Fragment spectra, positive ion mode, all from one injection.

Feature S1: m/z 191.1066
minor: 121.102 [C9H13+ (loss of C3H2O2)]	135.080 [C9H11O+ (loss of C3H4O)]	135.116 [C10H15+ (loss of C2O2)]	163.112 [C11H15O+ (loss of CO)]	167.055	168.056	169.034	170.035. dominant: 191.107 [C12H15O2+ precursor].
Assignment: Ion formula C12H15O2+; adduct and structure open. Estimated probability 0.94. Elutes at 7.6 min.
Ranked candidates for C12H14O2 [M+H]+: 3,6,8-trimethyl-3,4-dihydrochromen-2-one, Cc1cc(C)c2c(c1)CC(C)C(=O)O2: 11%; 2-methyl-3-[5-(2-methylcyclopropyl)furan-2-yl]prop-2-enal, CC(C=O)=Cc1ccc(C2CC2C)o1: 7%; 2-(6-oxocyclohexen-1-yl)cyclohex-2-en-1-one, O=C1CCCC=C1C1=CCCCC1=O: 5%; other: 77%

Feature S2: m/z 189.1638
trace: 91.054 [C7H7+ (loss of C7H14)]	91.914	121.101 [C9H13+ (loss of C5H8)]	187.150. minor: 81.070 [C6H9+]	95.086 [C7H11+ (loss of C7H10)]	107.060	107.086 [C8H11+ (loss of C6H10)]	148.087	149.023	161.132 [C12H17+ (loss of C2H4)]. major: 105.070 [C8H9+ (loss of C6H12)]	119.086 [C9H11+ (loss of C5H10)]	133.101 [C10H13+ (loss of C4H8)]	147.117 [C11H15+ (loss of C3H6)]. dominant: 189.164 [C14H21+ precursor].
Assignment: Ion formula C14H21+; adduct and structure open. Estimated probability 1.00. Elutes at 7.9 min.
Ranked candidates for C14H22O [M+H-H2O]+: C=C(C)C1CCC2(C)CCC(O)C=C2C1: 9%; CC1=CC2(C=CC(C)O2)C(C(C)C)CC1: 3%; 7,7-dimethyl-6-methylidenetricyclo[6.2.1.01,5]undecan-3-ol, C=C1C2CC(O)CC23CCC(C3)C1(C)C: 3%; other: 85%

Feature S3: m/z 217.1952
trace: 90.977	135.117 [C10H15+ (loss of C6H10)]. minor: 80.948	81.070 [C6H9+]	95.086 [C7H11+]	105.070 [C8H9+]	107.085 [C8H11+]	119.086 [C9H11+ (loss of C7H14)]	121.101 [C9H13+ (loss of C7H12)]	123.117 [C9H15+ (loss of C7H10)]	133.101 [C10H13+ (loss of C6H12)]	135.927	175.148 [C13H19+ (loss of C3H6)]. major: 109.101 [C8H13+]	147.117 [C11H15+ (loss of C5H10)]	153.938	161.133 [C12H17+ (loss of C4H8)]. dominant: 217.195 [C16H25+ precursor].
Assignment: Ion formula C16H25+; adduct and structure open. Estimated probability 1.00. Elutes at 7.9 min.

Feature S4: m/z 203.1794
minor: 80.955	91.914	107.086 [C8H11+ (loss of C7H12)]	129.978	161.134	175.147. major: 95.086 [C7H11+]	109.101 [C8H13+ (loss of C7H10)]	111.969	112.967	119.086 [C9H11+ (loss of C6H12)]	133.101 [C10H13+ (loss of C5H10)]	147.117 [C11H15+ (loss of C4H8)]. dominant: 203.179 [C15H23+ precursor].
Assignment: Ion formula C15H23+; adduct and structure open. Estimated probability 1.00. Elutes at 8.0 min.

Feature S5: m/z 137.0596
trace: 69.034 [C4H5O+ (loss of C4H4O)]	70.942	92.008	108.886	110.914. minor: 79.055 [C6H7+ (loss of C2H2O2)]. major: 81.070 [C6H9+ (loss of C2O2)]	109.065 [C7H9O+ (loss of CO)]. dominant: 137.060 [C8H9O2+ precursor].
Assignment: Ion formula C8H9O2+; adduct and structure open. Estimated probability 1.00. Elutes at 8.2 min.

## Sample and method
Sample origin: Mus musculus
Acquired on: Q Exactive
Preparation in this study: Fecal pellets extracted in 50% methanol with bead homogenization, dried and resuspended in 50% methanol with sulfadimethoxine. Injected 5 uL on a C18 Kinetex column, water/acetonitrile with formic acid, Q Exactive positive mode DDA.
Latitude and longitude as deposited: 40.10 N, 107.25 W
Social defeat: SD
Setting: chronic disruption of rhythms
Time: day -1
Material: feces
Treatment: vehicle (borate-buffered saline)
Strain: C57BL/6N
Method: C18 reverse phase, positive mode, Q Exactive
Study: ONR Primary - Stool
Tags: GNPS, stool, sleep, metabolomics
